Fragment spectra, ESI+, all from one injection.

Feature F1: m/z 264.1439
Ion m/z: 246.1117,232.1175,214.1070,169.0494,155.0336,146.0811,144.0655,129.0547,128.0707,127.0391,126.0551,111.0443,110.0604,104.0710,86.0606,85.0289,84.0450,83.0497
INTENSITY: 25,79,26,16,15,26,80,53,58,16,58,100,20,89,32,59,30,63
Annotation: Ion C11H22NO6+, likely [M+H]+ of C11H21NO6; structure open. Class: Organooxygen compounds. It comes off at 1.1 min.
Peaks: 214.1070 C10H16NO4+ (loss of CH6O2); 169.0494 C8H9O4+ (loss of C3H13NO2); 146.0811 C6H12NO3+; 144.0655 C6H10NO3+; 129.0547 C6H9O3+; 128.0707 C6H10NO2+; 127.0391 C6H7O3+; 126.0551 C6H8NO2+; 111.0443 C6H7O2+; 110.0604 C6H8NO+; 104.0710 C4H10NO2+; 86.0606 C4H8NO+; 85.0289 C4H5O2+; 84.0450 C4H6NO+; 83.0497 C5H7O+

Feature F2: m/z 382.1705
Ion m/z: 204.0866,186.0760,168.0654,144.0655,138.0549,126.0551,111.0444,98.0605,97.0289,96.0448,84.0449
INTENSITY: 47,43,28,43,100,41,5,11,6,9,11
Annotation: Ion C15H28NO10+, likely [M+H]+ of C15H27NO10; structure open. It comes off at 1.0 min.
Peaks: 204.0866 C8H14NO5+; 186.0760 C8H12NO4+; 168.0654 C8H10NO3+; 144.0655 C6H10NO3+; 138.0549 C7H8NO2+; 126.0551 C6H8NO2+; 111.0444 C6H7O2+; 98.0605 C5H8NO+; 97.0289 C5H5O2+; 96.0448 C5H6NO+; 84.0449 C4H6NO+

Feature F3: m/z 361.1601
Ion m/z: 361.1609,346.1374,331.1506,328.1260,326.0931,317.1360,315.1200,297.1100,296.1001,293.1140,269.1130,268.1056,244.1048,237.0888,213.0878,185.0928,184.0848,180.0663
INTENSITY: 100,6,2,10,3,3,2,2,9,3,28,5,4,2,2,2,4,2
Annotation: Ion C15H25N2O8+, likely [M+H]+ of C15H24N2O8; structure open. It comes off at 1.0 min.
Peaks: 361.1609 C15H25N2O8+ (precursor); 346.1374 C14H22N2O8+•; 331.1506 C14H23N2O7+ (loss of CH2O); 317.1360 C13H21N2O7+ (loss of C2H4O); 315.1200 C13H19N2O7+ (loss of C2H6O); 293.1140 C14H17N2O5+ (loss of CH8O3); 269.1130 C12H17N2O5+ (loss of C3H8O3); 268.1056 C12H16N2O5+•; 213.0878 C9H13N2O4+; 185.0928 C8H13N2O3+; 184.0848 C8H12N2O3+•; 180.0663 C9H10NO3+

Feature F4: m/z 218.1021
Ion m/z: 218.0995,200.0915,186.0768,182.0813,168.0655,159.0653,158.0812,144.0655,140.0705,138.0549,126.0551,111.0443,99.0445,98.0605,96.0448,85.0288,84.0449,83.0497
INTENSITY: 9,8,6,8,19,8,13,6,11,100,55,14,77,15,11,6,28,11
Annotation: The ion is C9H16NO5+. May be an in-source fragment. It comes off at 1.2 min.
Peaks: 200.0915 C9H14NO4+ (loss of H2O); 186.0768 C8H12NO4+ (loss of CH4O); 182.0813 C9H12NO3+ (loss of 2 H2O); 168.0655 C8H10NO3+ (loss of CH6O2); 159.0653 C7H11O4+ (loss of C2H5NO); 158.0812 C7H12NO3+ (loss of C2H4O2); 144.0655 C6H10NO3+ (loss of C3H6O2); 140.0705 C7H10NO2+ (loss of C2H6O3); 138.0549 C7H8NO2+ (loss of C2H8O3); 126.0551 C6H8NO2+ (loss of C3H8O3); 111.0443 C6H7O2+; 99.0445 C5H7O2+; 98.0605 C5H8NO+; 96.0448 C5H6NO+; 85.0288 C4H5O2+; 84.0449 C4H6NO+; 83.0497 C5H7O+

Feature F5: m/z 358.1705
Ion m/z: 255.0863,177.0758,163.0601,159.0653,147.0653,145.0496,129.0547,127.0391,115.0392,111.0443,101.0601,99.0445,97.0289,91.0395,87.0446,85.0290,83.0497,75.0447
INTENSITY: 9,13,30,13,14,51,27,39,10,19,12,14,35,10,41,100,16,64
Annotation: Ion C13H28NO10+, likely [M+NH4]+ of C13H24O10; structure open. Class: Organooxygen compounds. It comes off at 0.9 min.
Peaks: 255.0863 C12H15O6+; 177.0758 C7H13O5+; 163.0601 C6H11O5+; 159.0653 C7H11O4+; 147.0653 C6H11O4+; 145.0496 C6H9O4+; 129.0547 C6H9O3+; 127.0391 C6H7O3+; 115.0392 C5H7O3+; 111.0443 C6H7O2+; 101.0601 C5H9O2+; 99.0445 C5H7O2+; 97.0289 C5H5O2+; 91.0395 C3H7O3+; 87.0446 C4H7O2+; 85.0290 C4H5O2+; 83.0497 C5H7O+; 75.0447 C3H7O2+

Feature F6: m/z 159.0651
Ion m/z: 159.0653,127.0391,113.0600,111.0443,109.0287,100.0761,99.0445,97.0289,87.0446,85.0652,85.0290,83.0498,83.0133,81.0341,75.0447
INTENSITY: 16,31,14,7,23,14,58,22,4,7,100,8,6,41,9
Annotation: The ion is C7H11O4+. May be an in-source fragment. It comes off at 1.0 min.
Peaks: 159.0653 C7H11O4+ (precursor); 127.0391 C6H7O3+ (loss of CH4O); 113.0600 C6H9O2+ (loss of CH2O2); 111.0443 C6H7O2+ (loss of CH4O2); 109.0287 C6H5O2+ (loss of CH6O2); 99.0445 C5H7O2+ (loss of C2H4O2); 97.0289 C5H5O2+ (loss of C2H6O2); 87.0446 C4H7O2+ (loss of C3H4O2); 85.0652 C5H9O+ (loss of C2H2O3); 85.0290 C4H5O2+ (loss of C3H6O2); 83.0498 C5H7O+ (loss of C2H4O3); 83.0133 C4H3O2+ (loss of C3H8O2); 81.0341 C5H5O+ (loss of C2H6O3); 75.0447 C3H7O2+ (loss of C4H4O2)

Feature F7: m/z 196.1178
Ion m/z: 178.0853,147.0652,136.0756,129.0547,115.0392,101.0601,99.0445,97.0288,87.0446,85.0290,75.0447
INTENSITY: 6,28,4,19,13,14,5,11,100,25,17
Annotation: The ion is C7H18NO5+. Class: Organooxygen compounds. It comes off at 1.0 min.
Peaks: 147.0652 C6H11O4+ (loss of CH7NO); 129.0547 C6H9O3+ (loss of CH9NO2); 115.0392 C5H7O3+ (loss of C2H11NO2); 101.0601 C5H9O2+ (loss of C2H9NO3); 99.0445 C5H7O2+ (loss of C2H11NO3); 97.0288 C5H5O2+ (loss of C2H13NO3); 87.0446 C4H7O2+; 85.0290 C4H5O2+; 75.0447 C3H7O2+

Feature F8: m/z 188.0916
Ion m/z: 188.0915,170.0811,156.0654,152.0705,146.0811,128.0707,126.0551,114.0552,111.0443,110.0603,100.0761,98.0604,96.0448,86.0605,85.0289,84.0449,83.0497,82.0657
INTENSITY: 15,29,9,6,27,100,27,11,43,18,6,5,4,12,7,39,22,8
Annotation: The ion is C8H14NO4+. Class: Organooxygen compounds. May be an in-source fragment. It comes off at 1.1 min.
Peaks: 188.0915 C8H14NO4+ (precursor); 170.0811 C8H12NO3+ (loss of H2O); 156.0654 C7H10NO3+ (loss of CH4O); 152.0705 C8H10NO2+ (loss of 2 H2O); 146.0811 C6H12NO3+ (loss of C2H2O); 128.0707 C6H10NO2+ (loss of C2H4O2); 126.0551 C6H8NO2+ (loss of C2H6O2); 114.0552 C5H8NO2+ (loss of C3H6O2); 111.0443 C6H7O2+ (loss of C2H7NO2); 110.0603 C6H8NO+ (loss of C2H6O3); 100.0761 C5H10NO+ (loss of C3H4O3); 98.0604 C5H8NO+ (loss of C3H6O3); 96.0448 C5H6NO+ (loss of C3H8O3); 86.0605 C4H8NO+; 85.0289 C4H5O2+; 84.0449 C4H6NO+; 83.0497 C5H7O+; 82.0657 C5H8N+

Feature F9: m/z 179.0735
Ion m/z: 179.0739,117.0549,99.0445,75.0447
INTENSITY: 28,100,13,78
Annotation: Ion C7H15O3S+, likely [M]+ of C7H15O3S; structure open. It comes off at 0.6 min.
Peaks: 179.0739 C7H15O3S+ (precursor); 117.0549 C5H9O3+ (loss of C2H6S); 99.0445 C5H7O2+ (loss of C2H8OS); 75.0447 C3H7O2+
Chance of each structure for C7H15O3S [M]+: (4-carboxy-3-hydroxybutyl)-dimethylsulfanium, C[S+](C)CCC(O)CC(=O)O: 0.08; COC(=O)CC(O)C[S+](C)C (in silico): 0.07; COC(=O)C(O)CC[S+](C)C (in silico): 0.06; none of these: 0.79

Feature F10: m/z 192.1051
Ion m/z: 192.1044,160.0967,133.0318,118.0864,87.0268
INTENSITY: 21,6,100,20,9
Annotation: Best ion formula, uncertain: C8H18NO2S+. It comes off at 0.9 min.
Peaks: 192.1044 C8H18NO2S+ (precursor); 133.0318 C5H9O2S+ (loss of C3H9N); 118.0864 C5H12NO2+ (loss of C3H6S); 87.0268 C4H7S+

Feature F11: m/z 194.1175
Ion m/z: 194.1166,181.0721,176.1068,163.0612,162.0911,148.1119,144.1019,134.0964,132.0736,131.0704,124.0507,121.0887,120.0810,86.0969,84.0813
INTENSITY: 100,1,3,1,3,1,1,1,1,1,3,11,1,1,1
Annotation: The ion is C11H16NO2+. It comes off at 0.6 min.
Peaks: 194.1166 C11H16NO2+ (precursor); 176.1068 C11H14NO+ (loss of H2O); 162.0911 C10H12NO+ (loss of CH4O); 148.1119 C10H14N+ (loss of CH2O2); 144.1019 C7H14NO2+ (loss of C4H2); 134.0964 C9H12N+ (loss of C2H4O2); 121.0887 C8H11N+•; 120.0810 C8H10N+ (loss of C3H6O2); 86.0969 C5H12N+; 84.0813 C5H10N+

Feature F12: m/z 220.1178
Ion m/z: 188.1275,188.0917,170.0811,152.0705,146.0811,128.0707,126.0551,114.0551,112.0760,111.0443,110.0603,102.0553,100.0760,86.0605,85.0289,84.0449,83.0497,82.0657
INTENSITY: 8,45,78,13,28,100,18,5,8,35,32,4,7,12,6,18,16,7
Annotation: Ion C9H18NO5+, likely [M+H]+ of C9H17NO5; structure open. It comes off at 1.1 min.
Peaks: 188.0917 C8H14NO4+ (loss of CH4O); 170.0811 C8H12NO3+ (loss of CH6O2); 152.0705 C8H10NO2+ (loss of CH8O3); 146.0811 C6H12NO3+ (loss of C3H6O2); 128.0707 C6H10NO2+ (loss of C3H8O3); 126.0551 C6H8NO2+ (loss of C3H10O3); 114.0551 C5H8NO2+; 112.0760 C6H10NO+; 111.0443 C6H7O2+; 110.0603 C6H8NO+; 102.0553 C4H8NO2+; 100.0760 C5H10NO+; 86.0605 C4H8NO+; 85.0289 C4H5O2+; 84.0449 C4H6NO+; 83.0497 C5H7O+; 82.0657 C5H8N+

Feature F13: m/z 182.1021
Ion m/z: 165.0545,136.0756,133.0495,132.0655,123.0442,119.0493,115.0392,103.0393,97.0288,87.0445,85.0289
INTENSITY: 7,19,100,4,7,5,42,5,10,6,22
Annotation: Ion C6H16NO5+, likely [M+NH4]+ of C6H12O5; structure open. Class: Organooxygen compounds. It comes off at 0.9 min.
Peaks: 133.0495 C5H9O4+ (loss of CH7NO); 115.0392 C5H7O3+ (loss of CH9NO2); 103.0393 C4H7O3+ (loss of C2H9NO2); 97.0288 C5H5O2+ (loss of CH11NO3); 87.0445 C4H7O2+ (loss of C2H9NO3); 85.0289 C4H5O2+ (loss of C2H11NO3)
Chance of each structure for C6H12O5 [M+NH4]+: Methyl alpha-arabinofuranoside, COC1OC(CO)C(O)C1O: 0.23; COC1OCC(O)C(O)C1O: 0.21; 2-(hydroxymethyl)-2-methoxyoxolane-3,4-diol, COC1(CO)OCC(O)C1O: 0.03; 4-(hydroxymethyl)-2-methoxyoxolane-3,4-diol, COC1OCC(O)(CO)C1O (in silico): 0.03; none of these: 0.50

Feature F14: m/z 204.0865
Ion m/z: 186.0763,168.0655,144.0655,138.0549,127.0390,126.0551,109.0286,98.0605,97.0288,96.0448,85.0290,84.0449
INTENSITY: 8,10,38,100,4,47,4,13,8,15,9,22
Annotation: The ion is C8H14NO5+. Class: Organooxygen compounds. May be an in-source fragment. It comes off at 0.7 min.
Peaks: 186.0763 C8H12NO4+ (loss of H2O); 168.0655 C8H10NO3+ (loss of 2 H2O); 144.0655 C6H10NO3+ (loss of C2H4O2); 138.0549 C7H8NO2+ (loss of CH6O3); 127.0390 C6H7O3+ (loss of C2H7NO2); 126.0551 C6H8NO2+ (loss of C2H6O3); 109.0286 C6H5O2+ (loss of C2H9NO3); 98.0605 C5H8NO+; 97.0288 C5H5O2+; 96.0448 C5H6NO+; 85.0290 C4H5O2+; 84.0449 C4H6NO+

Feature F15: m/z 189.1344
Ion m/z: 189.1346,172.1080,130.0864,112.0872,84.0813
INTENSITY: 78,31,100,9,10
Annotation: Ion C7H17N4O2+, likely [M+H]+ of C7H16N4O2; structure open. Class: Carboxylic acids and derivatives. It comes off at 0.6 min.
Peaks: 189.1346 C7H17N4O2+ (precursor); 172.1080 C7H14N3O2+ (loss of NH3); 130.0864 C6H12NO2+ (loss of CH5N3); 112.0872 C5H10N3+ (loss of C2H7NO2); 84.0813 C5H10N+
Chance of each structure for C7H16N4O2 [M+H]+: Arginine methyl ester, COC(=O)C(N)CCCN=C(N)N: 0.29; none of these: 0.71

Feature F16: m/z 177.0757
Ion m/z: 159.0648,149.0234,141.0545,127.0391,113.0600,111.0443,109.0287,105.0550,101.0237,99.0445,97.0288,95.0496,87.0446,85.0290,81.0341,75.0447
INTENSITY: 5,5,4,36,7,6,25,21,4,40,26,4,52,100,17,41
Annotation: The ion is C7H13O5+. May be an in-source fragment. It comes off at 0.9 min.
Peaks: 159.0648 C7H11O4+ (loss of H2O); 141.0545 C7H9O3+ (loss of 2 H2O); 127.0391 C6H7O3+ (loss of CH6O2); 113.0600 C6H9O2+ (loss of CH2O2 + H2O); 111.0443 C6H7O2+ (loss of CH6O3); 109.0287 C6H5O2+ (loss of CH8O3); 105.0550 C4H9O3+ (loss of C3H4O2); 101.0237 C4H5O3+ (loss of C3H8O2); 99.0445 C5H7O2+ (loss of C2H6O3); 97.0288 C5H5O2+ (loss of C2H8O3); 95.0496 C6H7O+ (loss of CH6O4); 87.0446 C4H7O2+ (loss of C3H6O3); 85.0290 C4H5O2+ (loss of C3H8O3); 81.0341 C5H5O+ (loss of C2H8O4); 75.0447 C3H7O2+

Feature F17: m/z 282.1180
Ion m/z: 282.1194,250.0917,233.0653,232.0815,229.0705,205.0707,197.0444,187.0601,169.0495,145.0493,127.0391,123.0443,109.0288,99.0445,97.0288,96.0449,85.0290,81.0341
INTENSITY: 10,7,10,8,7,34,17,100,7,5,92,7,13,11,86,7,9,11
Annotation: Ion C10H20NO8+, likely [M+NH4]+ of C10H16O8; structure open. It comes off at 0.9 min.
Peaks: 282.1194 C10H20NO8+ (precursor); 233.0653 C9H13O7+ (loss of CH7NO); 232.0815 C9H14NO6+ (loss of CH6O2); 229.0705 C10H13O6+ (loss of 2 H2O + NH3); 205.0707 C8H13O6+ (loss of C2H7NO2); 197.0444 C9H9O5+ (loss of CH11NO3); 187.0601 C8H11O5+ (loss of C2H9NO3); 169.0495 C8H9O4+; 145.0493 C6H9O4+; 127.0391 C6H7O3+; 123.0443 C7H7O2+; 109.0288 C6H5O2+; 99.0445 C5H7O2+; 97.0288 C5H5O2+; 85.0290 C4H5O2+; 81.0341 C5H5O+

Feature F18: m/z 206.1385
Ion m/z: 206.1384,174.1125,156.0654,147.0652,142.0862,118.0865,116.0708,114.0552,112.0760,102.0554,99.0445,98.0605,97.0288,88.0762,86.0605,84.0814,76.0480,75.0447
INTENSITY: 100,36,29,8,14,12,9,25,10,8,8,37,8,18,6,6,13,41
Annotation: The ion is C9H20NO4+. It comes off at 1.0 min.
Peaks: 206.1384 C9H20NO4+ (precursor); 174.1125 C8H16NO3+ (loss of CH4O); 147.0652 C6H11O4+ (loss of C3H9N); 142.0862 C7H12NO2+ (loss of C2H8O2); 118.0865 C5H12NO2+ (loss of C4H8O2); 116.0708 C5H10NO2+ (loss of C4H10O2); 112.0760 C6H10NO+ (loss of C3H10O3); 102.0554 C4H8NO2+; 99.0445 C5H7O2+; 98.0605 C5H8NO+; 97.0288 C5H5O2+; 88.0762 C4H10NO+; 86.0605 C4H8NO+; 84.0814 C5H10N+; 75.0447 C3H7O2+

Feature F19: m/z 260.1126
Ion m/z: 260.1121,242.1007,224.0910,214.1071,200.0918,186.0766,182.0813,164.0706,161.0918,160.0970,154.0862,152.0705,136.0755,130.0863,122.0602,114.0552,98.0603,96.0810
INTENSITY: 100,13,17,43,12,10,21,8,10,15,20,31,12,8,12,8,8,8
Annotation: Ion C11H18NO6+, likely [M+H]+ of C11H17NO6; structure open. It comes off at 1.1 min.
Peaks: 260.1121 C11H18NO6+ (precursor); 214.1071 C10H16NO4+ (loss of CH2O2); 200.0918 C9H14NO4+ (loss of C2H4O2); 186.0766 C8H12NO4+ (loss of C3H6O2); 182.0813 C9H12NO3+ (loss of C2H6O3); 164.0706 C9H10NO2+ (loss of C2H8O4); 160.0970 C7H14NO3+; 154.0862 C8H12NO2+; 152.0705 C8H10NO2+; 136.0755 C8H10NO+; 130.0863 C6H12NO2+; 122.0602 C7H8NO+; 114.0552 C5H8NO2+; 98.0603 C5H8NO+; 96.0810 C6H10N+

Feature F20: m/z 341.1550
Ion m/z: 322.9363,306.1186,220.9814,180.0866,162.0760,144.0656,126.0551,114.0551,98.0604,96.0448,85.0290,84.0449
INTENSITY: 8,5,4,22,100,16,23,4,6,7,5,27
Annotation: Ion C12H25N2O9+, likely [M+H]+ of C12H24N2O9; structure open. It comes off at 0.5 min.
Peaks: 306.1186 C12H20NO8+ (loss of H2O + NH3); 180.0866 C6H14NO5+; 162.0760 C6H12NO4+; 144.0656 C6H10NO3+; 126.0551 C6H8NO2+; 114.0551 C5H8NO2+; 98.0604 C5H8NO+; 96.0448 C5H6NO+; 85.0290 C4H5O2+; 84.0449 C4H6NO+

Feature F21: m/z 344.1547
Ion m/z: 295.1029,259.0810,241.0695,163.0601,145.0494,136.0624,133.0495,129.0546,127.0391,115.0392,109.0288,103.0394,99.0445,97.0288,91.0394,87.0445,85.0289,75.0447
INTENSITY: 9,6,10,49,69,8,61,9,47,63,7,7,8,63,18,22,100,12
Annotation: Ion C12H26NO10+, likely [M+NH4]+ of C12H22O10; structure open. It comes off at 0.8 min.
Peaks: 295.1029 C11H19O9+ (loss of CH7NO); 259.0810 C11H15O7+ (loss of CH11NO3); 163.0601 C6H11O5+; 145.0494 C6H9O4+; 133.0495 C5H9O4+; 129.0546 C6H9O3+; 127.0391 C6H7O3+; 115.0392 C5H7O3+; 109.0288 C6H5O2+; 103.0394 C4H7O3+; 99.0445 C5H7O2+; 97.0288 C5H5O2+; 91.0394 C3H7O3+; 87.0445 C4H7O2+; 85.0289 C4H5O2+; 75.0447 C3H7O2+

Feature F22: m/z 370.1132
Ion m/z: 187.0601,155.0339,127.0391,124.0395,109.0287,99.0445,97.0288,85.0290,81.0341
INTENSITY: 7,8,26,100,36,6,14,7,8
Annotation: The ion is C16H20NO9+. It comes off at 1.1 min.
Peaks: 187.0601 C8H11O5+; 155.0339 C7H7O4+; 127.0391 C6H7O3+; 124.0395 C6H6NO2+; 109.0287 C6H5O2+; 99.0445 C5H7O2+; 97.0288 C5H5O2+; 85.0290 C4H5O2+; 81.0341 C5H5O+

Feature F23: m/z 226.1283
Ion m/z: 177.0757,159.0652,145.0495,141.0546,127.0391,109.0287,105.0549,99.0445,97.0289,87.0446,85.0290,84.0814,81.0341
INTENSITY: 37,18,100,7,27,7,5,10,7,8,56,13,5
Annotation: Ion C8H20NO6+, likely [M+NH4]+ of C8H16O6; structure open. Class: Organooxygen compounds. It comes off at 1.1 min.
Peaks: 177.0757 C7H13O5+ (loss of CH7NO); 159.0652 C7H11O4+ (loss of CH9NO2); 145.0495 C6H9O4+ (loss of C2H11NO2); 141.0546 C7H9O3+ (loss of CH11NO3); 127.0391 C6H7O3+ (loss of C2H13NO3); 109.0287 C6H5O2+; 105.0549 C4H9O3+; 99.0445 C5H7O2+; 97.0289 C5H5O2+; 87.0446 C4H7O2+; 85.0290 C4H5O2+; 81.0341 C5H5O+

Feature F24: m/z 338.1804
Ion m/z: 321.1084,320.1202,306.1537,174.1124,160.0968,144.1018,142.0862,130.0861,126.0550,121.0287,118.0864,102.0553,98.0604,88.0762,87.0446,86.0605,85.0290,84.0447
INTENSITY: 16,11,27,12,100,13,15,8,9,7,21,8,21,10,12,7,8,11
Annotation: Ion C14H28NO8+, likely [M+H]+ of C14H27NO8; structure open. It comes off at 1.1 min.
Peaks: 174.1124 C8H16NO3+; 160.0968 C7H14NO3+; 144.1018 C7H14NO2+; 142.0862 C7H12NO2+; 130.0861 C6H12NO2+; 126.0550 C6H8NO2+; 121.0287 C7H5O2+; 118.0864 C5H12NO2+; 102.0553 C4H8NO2+; 98.0604 C5H8NO+; 88.0762 C4H10NO+; 87.0446 C4H7O2+; 86.0605 C4H8NO+; 85.0290 C4H5O2+; 84.0447 C4H6NO+

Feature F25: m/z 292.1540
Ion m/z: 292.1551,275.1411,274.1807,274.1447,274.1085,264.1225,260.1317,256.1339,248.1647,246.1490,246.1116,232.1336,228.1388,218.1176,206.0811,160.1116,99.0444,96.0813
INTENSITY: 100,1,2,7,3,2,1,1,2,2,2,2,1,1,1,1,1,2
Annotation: The ion is C16H22NO4+. It comes off at 0.7 min.
Peaks: 292.1551 C16H22NO4+ (precursor); 274.1447 C16H20NO3+ (loss of H2O); 256.1339 C16H18NO2+ (loss of 2 H2O); 248.1647 C15H22NO2+ (loss of CO2); 246.1490 C15H20NO2+ (loss of CH2O2); 232.1336 C14H18NO2+ (loss of C2H4O2); 228.1388 C15H18NO+ (loss of CH2O2 + H2O); 218.1176 C13H16NO2+ (loss of C3H6O2); 206.0811 C11H12NO3+ (loss of C5H10O); 160.1116 C11H14N+; 99.0444 C5H7O2+; 96.0813 C6H10N+

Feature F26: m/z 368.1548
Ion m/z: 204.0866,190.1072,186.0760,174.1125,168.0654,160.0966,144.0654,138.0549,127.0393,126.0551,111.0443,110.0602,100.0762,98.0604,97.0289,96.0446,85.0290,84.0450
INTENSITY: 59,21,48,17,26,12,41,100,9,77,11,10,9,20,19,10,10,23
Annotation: Ion C14H26NO10+, likely [M+H]+ of C14H25NO10; structure open. It comes off at 0.9 min.
Peaks: 204.0866 C8H14NO5+; 190.1072 C8H16NO4+; 186.0760 C8H12NO4+; 174.1125 C8H16NO3+; 168.0654 C8H10NO3+; 160.0966 C7H14NO3+; 144.0654 C6H10NO3+; 138.0549 C7H8NO2+; 127.0393 C6H7O3+; 126.0551 C6H8NO2+; 111.0443 C6H7O2+; 110.0602 C6H8NO+; 100.0762 C5H10NO+; 98.0604 C5H8NO+; 97.0289 C5H5O2+; 96.0446 C5H6NO+; 85.0290 C4H5O2+; 84.0450 C4H6NO+

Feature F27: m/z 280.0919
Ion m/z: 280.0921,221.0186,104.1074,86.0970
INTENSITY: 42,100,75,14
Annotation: [M+Na]+ of C8H20NO6P: Glycero-3-phosphocholine, C[N+](C)(C)CCOP(=O)([O-])OCC(O)CO. Class: Glycerophospholipids. It comes off at 0.6 min.
Peaks: 280.0921 C8H20NNaO6P+ (precursor); 221.0186 C5H11NaO6P+ (loss of C3H9N); 104.1074 C5H14NO+ choline; 86.0970 C5H12N+
Chance of each structure for C8H20NO6P [M+Na]+: Glycero-3-phosphocholine, C[N+](C)(C)CCOP(=O)([O-])OCC(O)CO: 0.98; none of these: 0.02

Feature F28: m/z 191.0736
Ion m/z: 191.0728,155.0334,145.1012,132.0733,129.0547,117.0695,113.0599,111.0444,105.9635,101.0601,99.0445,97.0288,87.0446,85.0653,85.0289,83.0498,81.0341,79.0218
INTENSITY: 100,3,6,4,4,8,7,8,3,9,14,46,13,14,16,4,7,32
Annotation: Formula only (level 4): ion C8H15O3S+; adduct uncertain. It comes off at 0.7 min.
Peaks: 191.0728 C8H15O3S+ (precursor); 129.0547 C6H9O3+ (loss of C2H6S); 113.0599 C6H9O2+ (loss of C2H6OS); 111.0444 C6H7O2+ (loss of C2H8OS); 101.0601 C5H9O2+ (loss of C3H6OS); 99.0445 C5H7O2+ (loss of C3H8OS); 97.0288 C5H5O2+ (loss of C3H10OS); 87.0446 C4H7O2+; 85.0653 C5H9O+; 85.0289 C4H5O2+; 83.0498 C5H7O+; 81.0341 C5H5O+; 79.0218 C2H7OS+

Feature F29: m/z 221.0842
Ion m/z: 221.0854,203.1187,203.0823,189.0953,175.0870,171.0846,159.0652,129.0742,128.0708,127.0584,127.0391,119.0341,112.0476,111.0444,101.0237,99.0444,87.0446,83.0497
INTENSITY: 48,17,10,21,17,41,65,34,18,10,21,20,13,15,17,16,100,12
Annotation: The ion is C9H17O4S+. It comes off at 1.1 min.
Peaks: 221.0854 C9H17O4S+ (precursor); 159.0652 C7H11O4+ (loss of C2H6S); 129.0742 C7H13S+ (loss of C2H4O4); 127.0584 C7H11S+ (loss of C2H6O4); 127.0391 C6H7O3+ (loss of C3H10OS); 119.0341 C4H7O4+; 111.0444 C6H7O2+; 101.0237 C4H5O3+; 99.0444 C5H7O2+; 87.0446 C4H7O2+; 83.0497 C5H7O+

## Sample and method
Source given for the study: environmental samples
Mass spectrometer: Q Exactive
Preparation in this study: Seawater dissolved organic matter extracted by solid-phase extraction on PPL cartridges; analysed by LC-MS on a Q Exactive.
This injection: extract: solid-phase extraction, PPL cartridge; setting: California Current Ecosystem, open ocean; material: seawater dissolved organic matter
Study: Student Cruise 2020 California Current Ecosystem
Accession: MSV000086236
